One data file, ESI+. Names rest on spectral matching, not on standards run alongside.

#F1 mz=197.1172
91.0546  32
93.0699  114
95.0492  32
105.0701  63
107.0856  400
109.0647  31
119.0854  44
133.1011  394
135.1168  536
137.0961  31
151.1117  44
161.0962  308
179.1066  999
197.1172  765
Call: Loliolide, C11H16O3, [M+H]+, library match (level 2). SMILES C12(C)CC(O)CC(C)(C)C1=CC(=O)O2. Retention time: 1.5 min.
Peaks:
  91.0546 C7H7+
  93.0699 C7H9+
  95.0492 C6H7O+
  105.0701 C8H9+
  107.0856 C8H11+
  109.0647 C7H9O+
  119.0854 C9H11+
  133.1011 C10H13+
  135.1168 C10H15+
  137.0961 C9H13O+
  151.1117 C10H15O+
  161.0962 C11H13O+
  179.1066 C11H15O2+
  197.1172 C11H17O3+ precursor

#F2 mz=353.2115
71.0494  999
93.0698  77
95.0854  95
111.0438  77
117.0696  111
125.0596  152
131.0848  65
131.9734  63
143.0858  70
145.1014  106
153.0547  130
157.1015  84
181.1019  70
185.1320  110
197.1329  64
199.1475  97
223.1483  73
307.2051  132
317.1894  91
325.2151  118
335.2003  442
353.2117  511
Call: Ion formula probably C23H29O3+. Confidence 0.81. Retention time: 3.4 min.
Peaks:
  71.0494 C4H7O+
  93.0698 C7H9+
  95.0854 C7H11+
  111.0438 C6H7O2+
  117.0696 C9H9+
  125.0596 C7H9O2+
  131.0848 C10H11+
  143.0858 C11H11+
  145.1014 C11H13+
  153.0547 C8H9O3+
  157.1015 C12H13+
  181.1019 C14H13+
  185.1320 C14H17+
  197.1329 C15H17+
  199.1475 C15H19+
  223.1483 C17H19+
  307.2051 C22H27O+
  317.1894 C23H25O+
  335.2003 C23H27O2+
  353.2117 C23H29O3+ precursor

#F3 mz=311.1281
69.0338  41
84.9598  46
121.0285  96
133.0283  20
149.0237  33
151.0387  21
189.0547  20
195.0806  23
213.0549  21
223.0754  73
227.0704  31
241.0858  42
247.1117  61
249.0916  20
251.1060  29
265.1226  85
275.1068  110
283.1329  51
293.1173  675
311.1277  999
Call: Likely formula C19H18O4 ([M+H]+, ion C19H19O4+). Likely class: Tetralins. Confidence 0.77. Retention time: 2.6 min.
Peaks:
  69.0338 C4H5O+
  121.0285 C7H5O2+
  149.0237 C8H5O3+
  223.0754 C15H11O2+
  227.0704 C14H11O3+
  241.0858 C15H13O3+
  247.1117 C18H15O+
  251.1060 C17H15O2+
  265.1226 C18H17O2+
  275.1068 C19H15O2+
  283.1329 C18H19O3+
  293.1173 C19H17O3+
  311.1277 C19H19O4+ precursor

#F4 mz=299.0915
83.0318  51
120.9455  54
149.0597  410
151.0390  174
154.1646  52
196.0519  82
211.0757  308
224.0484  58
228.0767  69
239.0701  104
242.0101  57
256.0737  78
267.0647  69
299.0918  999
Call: Ion formula C17H15O5+; adduct and structure open. Confidence 0.94. Retention time: 2.3 min.
Peaks:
  149.0597 C9H9O2+
  151.0390 C8H7O3+
  196.0519 C13H8O2+•
  211.0757 C14H11O2+
  239.0701 C15H11O3+
  256.0737 C15H12O4+•
  267.0647 C16H11O4+
  299.0918 C17H15O5+ precursor

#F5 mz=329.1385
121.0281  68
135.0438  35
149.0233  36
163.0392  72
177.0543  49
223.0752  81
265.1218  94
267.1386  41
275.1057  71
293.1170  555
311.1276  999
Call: Likely formula C19H20O5 ([M+H]+, ion C19H21O5+). Likely class: Tetralins. Confidence 0.92. Retention time: 2.4 min.
Peaks:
  121.0281 C7H5O2+
  163.0392 C9H7O3+
  177.0543 C10H9O3+
  223.0752 C15H11O2+
  265.1218 C18H17O2+
  267.1386 C18H19O2+
  293.1170 C19H17O3+
  311.1276 C19H19O4+
Structure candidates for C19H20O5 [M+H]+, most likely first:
  Panglimycin C, CC1CC(=O)C2=C(CCC3(O)C2C(=O)c2cccc(O)c2C3O)C1: 20%
  CC1=CC(=O)C2C3C(CCC2(O)C1)C(=O)c1c(O)cccc1C3O: 4%
  other: 76%

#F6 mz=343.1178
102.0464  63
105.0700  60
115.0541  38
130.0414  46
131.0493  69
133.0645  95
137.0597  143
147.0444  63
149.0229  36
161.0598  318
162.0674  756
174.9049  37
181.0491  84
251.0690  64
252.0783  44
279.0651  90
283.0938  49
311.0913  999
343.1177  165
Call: Ion formula C19H19O6+; adduct and structure open. Confidence 1.00. Retention time: 2.1 min.
Peaks:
  105.0700 C8H9+
  131.0493 C9H7O+
  133.0645 C9H9O+
  137.0597 C8H9O2+
  147.0444 C9H7O2+
  161.0598 C10H9O2+
  162.0674 C10H10O2+•
  181.0491 C9H9O4+
  279.0651 C17H11O4+
  311.0913 C18H15O5+
  343.1177 C19H19O6+ precursor

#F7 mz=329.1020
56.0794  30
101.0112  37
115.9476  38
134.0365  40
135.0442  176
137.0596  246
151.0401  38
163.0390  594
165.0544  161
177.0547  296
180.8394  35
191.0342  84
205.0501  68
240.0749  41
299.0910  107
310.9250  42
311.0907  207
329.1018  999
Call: Ion formula C18H17O6+; adduct and structure open. Confidence 0.99. Retention time: 2.1 min.
Peaks:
  135.0442 C8H7O2+
  137.0596 C8H9O2+
  163.0390 C9H7O3+
  165.0544 C9H9O3+
  177.0547 C10H9O3+
  191.0342 C10H7O4+
  205.0501 C11H9O4+
  299.0910 C17H15O5+
  311.0907 C18H15O5+
  329.1018 C18H17O6+ precursor

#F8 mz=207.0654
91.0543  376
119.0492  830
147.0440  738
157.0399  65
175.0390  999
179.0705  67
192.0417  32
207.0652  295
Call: Ion formula C11H11O4+; adduct and structure open. Likely class: Cinnamic acids and derivatives. Confidence 1.00. Retention time: 2.8 min.
Peaks:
  91.0543 C7H7+
  119.0492 C8H7O+
  147.0440 C9H7O2+
  175.0390 C10H7O3+
  179.0705 C10H11O3+
  207.0652 C11H11O4+ precursor

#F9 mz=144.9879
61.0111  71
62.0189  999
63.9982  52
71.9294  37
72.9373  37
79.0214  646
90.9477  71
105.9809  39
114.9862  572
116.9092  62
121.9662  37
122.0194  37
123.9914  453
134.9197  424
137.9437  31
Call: No confident match or formula. Retention time: 0.8 min.

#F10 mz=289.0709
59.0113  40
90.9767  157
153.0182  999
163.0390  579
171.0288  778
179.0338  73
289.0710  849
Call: Ion formula C15H13O6+; adduct and structure open. Likely class: Linear 1,3-diarylpropanoids. Confidence 1.00. Retention time: 1.0 min.
Peaks:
  153.0182 C7H5O4+
  163.0390 C9H7O3+
  171.0288 C7H7O5+
  179.0338 C9H7O4+
  289.0710 C15H13O6+ precursor

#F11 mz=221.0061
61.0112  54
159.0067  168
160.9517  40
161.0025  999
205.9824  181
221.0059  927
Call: No annotation. Retention time: 0.6 min.

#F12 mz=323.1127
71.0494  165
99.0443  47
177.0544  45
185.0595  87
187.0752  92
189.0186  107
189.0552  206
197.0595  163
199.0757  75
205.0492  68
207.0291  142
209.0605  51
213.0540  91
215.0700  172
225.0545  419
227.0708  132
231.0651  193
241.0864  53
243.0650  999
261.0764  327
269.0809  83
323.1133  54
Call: Likely formula C16H18O7 ([M+H]+, ion C16H19O7+). Confidence 0.97. Retention time: 1.4 min.
Peaks:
  71.0494 C4H7O+
  99.0443 C5H7O2+
  177.0544 C10H9O3+
  185.0595 C12H9O2+
  187.0752 C12H11O2+
  189.0552 C11H9O3+
  197.0595 C13H9O2+
  199.0757 C13H11O2+
  205.0492 C11H9O4+
  207.0291 C10H7O5+
  209.0605 C14H9O2+
  213.0540 C13H9O3+
  215.0700 C13H11O3+
  225.0545 C14H9O3+
  227.0708 C14H11O3+
  231.0651 C13H11O4+
  241.0864 C15H13O3+
  243.0650 C14H11O4+
  261.0764 C14H13O5+
  269.0809 C16H13O4+
  323.1133 C16H19O7+ precursor
Structure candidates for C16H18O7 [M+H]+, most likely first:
  CC1OC(CCO)CC2(O)C(=O)c3cccc(O)c3C(=O)C12O: 21%
  Luisol A, CC1OC2CC(=O)OC3(C2)C(O)c2cccc(O)c2C(O)C13O: 20%
  CC1OC(C(O)CO)CC23OC12C(O)c1c(O)cccc1C3=O (in silico): 3%
  other: 56%

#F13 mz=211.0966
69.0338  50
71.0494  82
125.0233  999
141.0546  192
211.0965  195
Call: Ion formula C11H15O4+; adduct and structure open. Likely class: Pyrans. Confidence 1.00. Retention time: 0.9 min.
Peaks:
  69.0338 C4H5O+
  71.0494 C4H7O+
  125.0233 C6H5O3+
  141.0546 C7H9O3+
  211.0965 C11H15O4+ precursor

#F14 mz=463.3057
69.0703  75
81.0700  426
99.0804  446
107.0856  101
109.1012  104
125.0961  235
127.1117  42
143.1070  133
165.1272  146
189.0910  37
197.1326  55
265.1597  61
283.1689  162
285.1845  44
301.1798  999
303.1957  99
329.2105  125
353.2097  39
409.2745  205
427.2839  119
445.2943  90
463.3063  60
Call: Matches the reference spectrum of Ecdysterone. Formula C27H44O7, ion [M+H-H2O]+, structure C1(C(C)(O)C(O)CCC(C)(C)O)CCC2(O)C3=CC(=O)C4CC(O)C(O)CC4(C)C3CCC12C. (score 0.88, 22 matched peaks). Retention time: 0.9 min.
Peaks:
  69.0703 C5H9+
  81.0700 C6H9+
  99.0804 C6H11O+
  107.0856 C8H11+
  109.1012 C8H13+
  125.0961 C8H13O+
  127.1117 C8H15O+
  143.1070 C8H15O2+
  165.1272 C11H17O+
  285.1845 C19H25O2+
  301.1798 C19H25O3+
  303.1957 C19H27O3+
  329.2105 C21H29O3+
  409.2745 C27H37O3+
  427.2839 C27H39O4+
  445.2943 C27H41O5+
  463.3063 C27H43O6+ precursor

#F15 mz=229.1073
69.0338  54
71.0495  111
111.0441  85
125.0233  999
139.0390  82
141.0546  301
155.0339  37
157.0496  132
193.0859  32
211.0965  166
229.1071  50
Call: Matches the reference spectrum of LL-P880gamma. Formula C11H16O5, ion [M+H]+, structure CCCC(O)C(O)c1cc(OC)cc(=O)o1. Retention time: 0.9 min.
Peaks:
  69.0338 C4H5O+
  71.0495 C4H7O+
  111.0441 C6H7O2+
  125.0233 C6H5O3+
  139.0390 C7H7O3+
  141.0546 C7H9O3+
  155.0339 C7H7O4+
  157.0496 C7H9O4+
  193.0859 C11H13O3+
  211.0965 C11H15O4+
  229.1071 C11H17O5+ precursor

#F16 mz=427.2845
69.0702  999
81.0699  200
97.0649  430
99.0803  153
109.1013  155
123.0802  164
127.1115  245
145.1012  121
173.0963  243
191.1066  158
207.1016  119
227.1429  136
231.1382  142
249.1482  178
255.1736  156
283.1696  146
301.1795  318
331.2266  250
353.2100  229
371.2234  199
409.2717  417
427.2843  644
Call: Ion formula C27H39O4+; adduct and structure open. Possibly formed in the source. Confidence 0.99. Retention time: 1.0 min.
Peaks:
  69.0702 C5H9+
  81.0699 C6H9+
  97.0649 C6H9O+
  99.0803 C6H11O+
  109.1013 C8H13+
  123.0802 C8H11O+
  127.1115 C8H15O+
  145.1012 C11H13+
  173.0963 C12H13O+
  191.1066 C12H15O2+
  207.1016 C12H15O3+
  227.1429 C16H19O+
  231.1382 C15H19O2+
  249.1482 C15H21O3+
  255.1736 C18H23O+
  283.1696 C19H23O2+
  301.1795 C19H25O3+
  331.2266 C21H31O3+
  427.2843 C27H39O4+ precursor

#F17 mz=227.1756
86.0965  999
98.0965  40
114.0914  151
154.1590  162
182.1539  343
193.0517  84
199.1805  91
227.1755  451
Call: Ion formula C12H23N2O2+; adduct and structure open. Likely class: Carboxylic acids and derivatives. Confidence 1.00. Retention time: 2.5 min.
Peaks:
  86.0965 C5H12N+
  114.0914 C6H12NO+
  154.1590 C10H20N+
  182.1539 C11H20NO+
  199.1805 C11H23N2O+
  227.1755 C12H23N2O2+ precursor

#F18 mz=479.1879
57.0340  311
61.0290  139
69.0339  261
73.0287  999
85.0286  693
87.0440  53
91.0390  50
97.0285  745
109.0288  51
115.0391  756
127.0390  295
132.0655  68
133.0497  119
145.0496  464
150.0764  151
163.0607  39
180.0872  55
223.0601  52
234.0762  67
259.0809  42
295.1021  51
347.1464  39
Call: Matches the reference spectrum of Thalictricoside. Formula C19H27NO12, ion [M+NH4]+, structure O=[N+]([O-])CCc1ccc(OC2OC(COC3OCC(O)C(O)C3O)C(O)C(O)C2O)cc1. Isomers are not excluded. Class: Organic oxygen compounds > Organooxygen compounds. Retention time: 0.6 min.
Peaks:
  57.0340 C3H5O+
  61.0290 C2H5O2+
  69.0339 C4H5O+
  73.0287 C3H5O2+
  85.0286 C4H5O2+
  87.0440 C4H7O2+
  91.0390 C3H7O3+
  97.0285 C5H5O2+
  109.0288 C6H5O2+
  115.0391 C5H7O3+
  127.0390 C6H7O3+
  132.0655 C5H10NO3+
  133.0497 C5H9O4+
  145.0496 C6H9O4+
  150.0764 C5H12NO4+
  163.0607 C6H11O5+
  180.0872 C6H14NO5+
  234.0762 C12H12NO4+

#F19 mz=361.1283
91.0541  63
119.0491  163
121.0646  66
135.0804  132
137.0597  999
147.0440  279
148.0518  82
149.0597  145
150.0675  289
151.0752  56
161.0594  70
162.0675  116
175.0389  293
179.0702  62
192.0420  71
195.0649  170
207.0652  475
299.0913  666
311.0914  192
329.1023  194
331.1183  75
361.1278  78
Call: Ion formula C19H21O7+; adduct and structure open. Confidence 1.00. Retention time: 2.3 min.
Peaks:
  91.0541 C7H7+
  119.0491 C8H7O+
  121.0646 C8H9O+
  135.0804 C9H11O+
  137.0597 C8H9O2+
  147.0440 C9H7O2+
  149.0597 C9H9O2+
  150.0675 C9H10O2+•
  151.0752 C9H11O2+
  161.0594 C10H9O2+
  162.0675 C10H10O2+•
  175.0389 C10H7O3+
  179.0702 C10H11O3+
  195.0649 C10H11O4+
  207.0652 C11H11O4+
  299.0913 C17H15O5+
  311.0914 C18H15O5+
  329.1023 C18H17O6+
  331.1183 C18H19O6+
  361.1278 C19H21O7+ precursor

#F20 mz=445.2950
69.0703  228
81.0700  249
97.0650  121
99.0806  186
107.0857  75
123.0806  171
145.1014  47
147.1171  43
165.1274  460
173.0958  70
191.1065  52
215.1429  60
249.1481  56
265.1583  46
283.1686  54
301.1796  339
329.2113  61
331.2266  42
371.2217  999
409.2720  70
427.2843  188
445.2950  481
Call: Ion formula C27H41O5+; adduct and structure open. Likely class: Steroids and steroid derivatives. Confidence 1.00. Retention time: 0.9 min.
Peaks:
  69.0703 C5H9+
  81.0700 C6H9+
  97.0650 C6H9O+
  99.0806 C6H11O+
  107.0857 C8H11+
  123.0806 C8H11O+
  145.1014 C11H13+
  147.1171 C11H15+
  165.1274 C11H17O+
  173.0958 C12H13O+
  191.1065 C12H15O2+
  215.1429 C15H19O+
  249.1481 C15H21O3+
  283.1686 C19H23O2+
  301.1796 C19H25O3+
  329.2113 C21H29O3+
  331.2266 C21H31O3+
  371.2217 C23H31O4+
  427.2843 C27H39O4+
  445.2950 C27H41O5+ precursor

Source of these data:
MS platform: Q Exactive
Preparation in this study: Natural product library plates analysed by LC-MS/MS, Q Exactive, positive ionisation mode.
Material: natural product library plate
Method: Q Exactive, positive mode
Dataset: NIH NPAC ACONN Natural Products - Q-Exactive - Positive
Tags: Natural Products
Accession: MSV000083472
